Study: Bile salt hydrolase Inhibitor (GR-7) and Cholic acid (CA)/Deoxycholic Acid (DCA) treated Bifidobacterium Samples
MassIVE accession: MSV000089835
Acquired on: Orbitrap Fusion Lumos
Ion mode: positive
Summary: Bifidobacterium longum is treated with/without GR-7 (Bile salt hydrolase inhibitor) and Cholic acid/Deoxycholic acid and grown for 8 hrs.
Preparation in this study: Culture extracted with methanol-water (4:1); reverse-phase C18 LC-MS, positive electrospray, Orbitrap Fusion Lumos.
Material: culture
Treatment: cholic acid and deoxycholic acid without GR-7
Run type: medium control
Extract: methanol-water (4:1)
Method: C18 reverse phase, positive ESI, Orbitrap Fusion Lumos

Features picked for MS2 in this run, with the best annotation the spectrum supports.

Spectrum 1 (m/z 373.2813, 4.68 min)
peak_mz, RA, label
84.081, 197, C5H10N+
86.096, 999, C5H12N+
129.102, 147, C6H13N2O+
130.086, 246, C6H12NO2+
147.113, 483, C6H15N2O2+
199.181, 336, C11H23N2O+
227.176, 100, C12H23N2O2+
242.150, 214, 
260.197, 142, C12H26N3O3+
373.281, 518, precursor
Result: Level 3: C18H36N4O4 | [M+H]+ | isoleucylisoleucyllysine or isomer | CCC(C)C(N)C(=O)NC(C(=O)NC(CCCCN)C(=O)O)C(C)CC. Class: Organic Polymers / Polypeptides.

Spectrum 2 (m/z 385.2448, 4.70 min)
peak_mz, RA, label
70.065, 999, C4H8N+
71.069, 269, 
86.096, 200, C5H12N+
183.149, 219, C10H19N2O+
184.153, 259, 
197.129, 201, C10H17N2O2+
198.132, 242, 
212.148, 195, 
286.176, 288, C13H24N3O4+ (loss of C5H9NO)
287.180, 652, 
Result: Ion C18H33N4O5+, likely [M+H]+ of C18H32N4O5; structure open. Class: Polypeptides. Confidence 1.00.

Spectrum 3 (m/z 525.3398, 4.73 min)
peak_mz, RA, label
70.065, 212, C4H8N+
84.081, 46, C5H10N+
129.102, 60, C6H13N2O+
147.113, 90, C6H15N2O2+
157.134, 46, C8H17N2O+
226.155, 51, C11H20N3O2+
244.166, 278, C11H22N3O3+
323.208, 48, C16H27N4O3+
341.219, 999, C16H29N4O4+
525.340, 643, precursor
Result: Ion C25H45N6O6+, likely [M+H]+ of C25H44N6O6; structure open. Class: Polypeptides. Confidence 0.99.
Candidates for C25H44N6O6 [M+H]+, with the chance of each: CCC(C)C(NC(=O)C(C)N)C(=O)N1CCCC1C(=O)N1CCCC1C(=O)NC(CCCCN)C(=O)O (in silico), p=15%; CC(C)CC(NC(=O)C(C)N)C(=O)N1CCCC1C(=O)N1CCCC1C(=O)NC(CCCCN)C(=O)O (in silico), p=9%; other, p=76%

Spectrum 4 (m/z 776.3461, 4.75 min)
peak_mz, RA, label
136.076, 211, C8H10NO+
197.129, 263, C10H17N2O2+
203.103, 843, 
225.124, 183, C11H17N2O3+
340.151, 579, 
366.167, 105, 
383.193, 217, C17H27N4O6+
411.188, 999, C18H27N4O7+
546.257, 211, 
574.252, 354, 
Result: Ion C35H50N7O13+, likely [M+H]+ of C35H49N7O13; structure open. Class: Polypeptides. Confidence 0.94.
Candidates for C35H49N7O13 [M+H]+, with the chance of each: CC(C)CC(NC(=O)C1CCC(=O)N1)C(=O)NC(CC(=O)O)C(=O)NC(C)C(=O)NC(Cc1ccc(O)cc1)C(=O)N1CCCC1C(=O)NC(CO)C(=O)O (in silico), p=10%; other, p=90%

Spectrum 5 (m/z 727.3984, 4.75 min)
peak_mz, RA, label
127.087, 72, C6H11N2O+
155.082, 240, C7H11N2O2+
186.124, 78, C8H16N3O2+
284.124, 590, 
369.214, 189, 
397.209, 285, 
415.219, 64, 
514.288, 999, C23H40N5O8+
610.320, 105, 
727.399, 199, precursor
Result: Ion C32H55N8O11+, likely [M+H]+ of C32H54N8O11; structure open. Class: Carboxylic acids and derivatives. Confidence 0.95.
Candidates for C32H54N8O11 [M+H]+, with the chance of each: CCC(C)C(NC(=O)C(CCC(=O)O)NC(=O)CNC(=O)C1CCCN1C(=O)C(NC(=O)C(N)CC(N)=O)C(C)C)C(=O)NC(C(=O)O)C(C)C (in silico), p=8%; CC(C)CC(NC(=O)C(CCC(=O)O)NC(=O)CNC(=O)C1CCCN1C(=O)C(NC(=O)C(N)CC(N)=O)C(C)C)C(=O)NC(C(=O)O)C(C)C (in silico), p=3%; other, p=89%

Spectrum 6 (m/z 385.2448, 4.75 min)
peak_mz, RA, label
70.065, 999, C4H8N+
72.081, 171, C4H10N+
86.097, 204, C5H12N+
169.134, 270, C9H17N2O+
183.150, 387, C10H19N2O+
189.124, 136, C8H17N2O3+
197.129, 450, C10H17N2O2+
211.144, 288, C11H19N2O2+
286.177, 821, C13H24N3O4+ (loss of C5H9NO)
385.245, 638, precursor
Result: Ion C18H33N4O5+, likely [M+H]+ of C18H32N4O5; structure open. Class: Polypeptides. Confidence 1.00.
Candidates for C18H32N4O5 [M+H]+, with the chance of each: CC(C)CC(NC(=O)C1CCCN1C(=O)C(N)C(C)C)C(=O)NCC(=O)O (in silico), p=14%; CCC(C)C(NC(=O)C1CCCN1C(=O)C(N)C(C)C)C(=O)NCC(=O)O (in silico), p=5%; other, p=81%

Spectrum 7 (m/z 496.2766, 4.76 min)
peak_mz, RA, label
70.065, 550, C4H8N+
183.077, 64, C8H11N2O3+
183.149, 340, C10H19N2O+
266.114, 403, C12H16N3O4+
328.223, 63, C16H30N3O4+
351.203, 999, C17H27N4O4+
379.198, 293, C18H27N4O5+
450.272, 53, C22H36N5O5+ (loss of CH2O2)
478.267, 54, C23H36N5O6+ (loss of H2O)
496.277, 46, precursor
Result: Ion C23H38N5O7+, likely [M+H]+ of C23H37N5O7; structure open. Class: Polypeptides. Confidence 0.93.
Candidates for C23H37N5O7 [M+H]+, with the chance of each: CCC(C)C(NC(=O)C1CCCN1C(=O)CNC(=O)C1CCC(=O)N1)C(=O)NC(C(=O)O)C(C)C (in silico), p=8%; CC(C)CC(NC(=O)C1CCCN1C(=O)CNC(=O)C1CCC(=O)N1)C(=O)NC(C(=O)O)C(C)C (in silico), p=6%; other, p=86%

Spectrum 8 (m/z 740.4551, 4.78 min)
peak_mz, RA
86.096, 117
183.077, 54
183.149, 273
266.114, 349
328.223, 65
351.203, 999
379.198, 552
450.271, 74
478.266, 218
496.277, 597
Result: Not annotated.

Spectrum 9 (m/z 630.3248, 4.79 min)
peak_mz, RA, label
84.081, 67, C5H10N+
129.102, 107, C6H13N2O+
130.050, 70, C5H8NO3+
147.077, 169, C5H11N2O3+
227.103, 53, 
244.129, 789, 
369.193, 72, C20H25N4O3+
387.203, 57, C20H27N4O4+
391.198, 110, 
630.326, 999, precursor
Result: Ion C30H44N7O8+, likely [M+H]+ of C30H43N7O8; structure open. Class: Polypeptides. Confidence 0.97.
Candidates for C30H43N7O8 [M+H]+, with the chance of each: NCCCCC(NC(=O)C1CCC(=O)N1)C(=O)NC(Cc1ccccc1)C(=O)N1CCCC1C(=O)NC(CCC(N)=O)C(=O)O (in silico), p=23%; other, p=77%

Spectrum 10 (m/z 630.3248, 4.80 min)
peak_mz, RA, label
84.081, 116, C5H10N+
120.081, 86, C8H10N+
129.102, 178, C6H13N2O+
130.050, 127, C5H8NO3+
147.076, 267, C5H11N2O3+
244.129, 999, C10H18N3O4+
245.133, 466, 
370.196, 87, 
391.198, 71, C19H27N4O5+
392.201, 135, 
Result: Ion C30H44N7O8+, likely [M+H]+ of C30H43N7O8; structure open. Class: Polypeptides. Confidence 0.95.
Candidates for C30H43N7O8 [M+H]+, with the chance of each: NCCCCC(NC(=O)C1CCC(=O)N1)C(=O)NC(Cc1ccccc1)C(=O)N1CCCC1C(=O)NC(CCC(N)=O)C(=O)O (in silico), p=18%; other, p=82%

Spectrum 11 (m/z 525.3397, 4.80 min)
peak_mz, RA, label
70.065, 179, C4H8N+
84.081, 40, C5H10N+
129.102, 48, C6H13N2O+
130.086, 41, C6H12NO2+
147.113, 75, C6H15N2O2+
226.155, 42, C11H20N3O2+
244.166, 222, C11H22N3O3+
341.219, 999, C16H29N4O4+
525.340, 752, precursor
Result: Ion C25H45N6O6+, likely [M+H]+ of C25H44N6O6; structure open. Class: Polypeptides. Confidence 0.99.
Candidates for C25H44N6O6 [M+H]+, with the chance of each: CCC(C)C(NC(=O)C(C)N)C(=O)N1CCCC1C(=O)N1CCCC1C(=O)NC(CCCCN)C(=O)O (in silico), p=15%; CC(C)CC(NC(=O)C(C)N)C(=O)N1CCCC1C(=O)N1CCCC1C(=O)NC(CCCCN)C(=O)O (in silico), p=9%; other, p=76%

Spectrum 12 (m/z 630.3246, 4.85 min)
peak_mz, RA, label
84.081, 68, C5H10N+
120.081, 52, C8H10N+
129.102, 111, C6H13N2O+
130.050, 77, C5H8NO3+
147.076, 165, C5H11N2O3+
244.129, 756, 
369.193, 75, 
387.204, 51, 
391.199, 99, C21H29NO6+•
630.326, 999, precursor
Result: Ion C30H44N7O8+, likely [M+H]+ of C30H43N7O8; structure open. Class: Polypeptides. Confidence 0.96.
Candidates for C30H43N7O8 [M+H]+, with the chance of each: NCCCCC(NC(=O)C1CCC(=O)N1)C(=O)NC(Cc1ccccc1)C(=O)N1CCCC1C(=O)NC(CCC(N)=O)C(=O)O (in silico), p=23%; other, p=77%

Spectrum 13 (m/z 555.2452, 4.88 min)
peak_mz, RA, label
120.081, 140, C8H10N+
121.084, 51, 
136.076, 155, C8H10NO+
137.079, 59, 
245.113, 999, C10H17N2O5+
246.117, 579, 
283.144, 46, C17H19N2O2+
284.148, 70, 
Result: The ion is C28H35N4O8+. Class: Polypeptides. Confidence 1.00.

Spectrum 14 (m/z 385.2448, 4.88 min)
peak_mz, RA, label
70.065, 465, C4H8N+
86.096, 94, C5H12N+
127.087, 151, C6H11N2O+
155.082, 138, C7H11N2O2+
169.134, 58, C9H17N2O+
215.139, 999, C10H19N2O3+
272.161, 212, C12H22N3O4+
385.245, 65, precursor
Result: The ion is C18H33N4O5+. Class: Polypeptides. Confidence 1.00.

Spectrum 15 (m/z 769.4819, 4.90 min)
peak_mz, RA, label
127.087, 115, C6H11N2O+
155.082, 92, C7H11N2O2+
169.134, 42, C9H17N2O+
215.139, 999, C10H19N2O3+
216.143, 353, 
272.161, 169, 
273.164, 70, 
385.245, 876, 
386.248, 832, C27H32NO+
Result: The ion is C36H65N8O10+. Class: Polypeptides. Confidence 0.99.

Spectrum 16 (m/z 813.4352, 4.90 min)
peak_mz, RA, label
183.150, 307, C10H19N2O+
211.144, 300, C11H19N2O2+
217.119, 382, 
294.182, 172, C15H24N3O3+
312.192, 645, 
318.167, 248, 
429.210, 133, C17H29N6O7+
528.304, 999, 
597.325, 593, 
813.437, 159, precursor
Result: Ion C36H61N8O13+, likely [M+H]+ of C36H60N8O13; structure open. Confidence 0.93.

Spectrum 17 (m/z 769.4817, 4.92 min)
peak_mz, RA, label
127.086, 136, C6H11N2O+
155.081, 112, C7H11N2O2+
215.139, 999, C10H19N2O3+
216.142, 616, 
217.144, 160, 
272.160, 180, C12H22N3O4+
273.163, 142, 
385.245, 610, 
386.248, 885, C27H32NO+
387.250, 605, 
Result: The ion is C36H65N8O10+. Class: Polypeptides. Confidence 0.99.

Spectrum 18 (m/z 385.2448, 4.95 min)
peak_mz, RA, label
70.065, 704, C4H8N+
86.096, 142, C5H12N+
127.086, 266, C6H11N2O+
155.081, 299, C7H11N2O2+
169.133, 52, C9H17N2O+
215.139, 999, C10H19N2O3+
268.165, 64, C13H22N3O3+
272.160, 184, C12H22N3O4+
286.176, 40, C13H24N3O4+ (loss of C5H9NO)
385.245, 94, precursor
Result: The ion is C18H33N4O5+. Class: Polypeptides. Confidence 1.00.

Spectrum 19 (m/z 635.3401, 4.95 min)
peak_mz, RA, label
86.096, 91, C5H12N+
217.118, 293, C9H17N2O4+
296.161, 108, C14H22N3O4+
314.171, 999, C14H24N3O5+
341.182, 52, C15H25N4O5+
391.234, 77, C20H31N4O4+
419.229, 91, C21H31N4O5+
427.256, 157, C20H35N4O6+
617.330, 155, C30H45N6O8+ (loss of H2O)
635.337, 70, precursor
Result: Ion C30H47N6O9+, likely [M+H]+ of C30H46N6O9; structure open. Class: Polypeptides. Confidence 0.94.
Candidates for C30H46N6O9 [M+H]+, with the chance of each: CC(C)CC(NC(=O)C1CCCN1C(=O)C1CCC(=O)N1)C(=O)N1CCCC1C(=O)N1CCCC1C(=O)NC(C(=O)O)C(C)O (in silico), p=13%; CCC(C)C(NC(=O)C1CCCN1C(=O)C1CCC(=O)N1)C(=O)N1CCCC1C(=O)N1CCCC1C(=O)NC(C(=O)O)C(C)O (in silico), p=3%; other, p=84%

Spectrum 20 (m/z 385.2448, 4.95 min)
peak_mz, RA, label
70.065, 999, C4H8N+
71.068, 261, 
86.096, 230, C5H12N+
127.087, 390, C6H11N2O+
128.090, 178, 
155.082, 410, C7H11N2O2+
156.085, 258, 
215.139, 778, C10H19N2O3+
216.143, 896, 
273.164, 204, 
Result: Ion C18H33N4O5+, likely [M+H]+ of C18H32N4O5; structure open. Class: Polypeptides. Confidence 0.99.
Candidates for C18H32N4O5 [M+H]+, with the chance of each: CC(C)CC(N)C(=O)NCC(=O)N1CCCC1C(=O)NC(C(=O)O)C(C)C (in silico), p=6%; CCC(C)C(N)C(=O)NCC(=O)N1CCCC1C(=O)NC(C(=O)O)C(C)C (in silico), p=4%; other, p=90%
